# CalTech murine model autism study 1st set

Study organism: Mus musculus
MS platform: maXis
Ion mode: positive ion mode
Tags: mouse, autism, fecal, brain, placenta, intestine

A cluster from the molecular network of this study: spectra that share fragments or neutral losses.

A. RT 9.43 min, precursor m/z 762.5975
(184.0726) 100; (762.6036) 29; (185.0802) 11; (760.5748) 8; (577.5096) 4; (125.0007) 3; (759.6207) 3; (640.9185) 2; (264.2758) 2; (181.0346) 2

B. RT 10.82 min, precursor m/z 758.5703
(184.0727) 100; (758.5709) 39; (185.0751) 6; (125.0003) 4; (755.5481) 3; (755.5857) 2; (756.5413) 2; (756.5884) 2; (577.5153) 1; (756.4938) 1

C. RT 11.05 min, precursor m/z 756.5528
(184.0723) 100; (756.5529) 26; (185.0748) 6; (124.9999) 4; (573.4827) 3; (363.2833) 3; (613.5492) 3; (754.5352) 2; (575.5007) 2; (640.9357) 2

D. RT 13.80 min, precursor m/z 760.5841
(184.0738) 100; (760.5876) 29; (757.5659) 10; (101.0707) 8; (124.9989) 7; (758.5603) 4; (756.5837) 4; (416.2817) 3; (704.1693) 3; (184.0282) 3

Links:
B = C +H2 (2.0175)
A = B +H4 (4.0272)
D = B +H2 (2.0139)

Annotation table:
B: PC 34:2, C42H80NO8P, [M+H]+; phosphatidylcholine by its class-specific fragments.
C: [M+H]+ of PC 34:3, C42H78NO8P (rule-based lipid annotation).
A: Main product ions: 185.0802 C9H13O4+, 184.0726 C5H15NO4P+. Lipid: PC 34:0 (C42H84NO8P, [M+H]+).
D: Fragments are those of a phosphatidylcholine. Mass fits PC 34:1, C42H82NO8P, as [M+H]+.
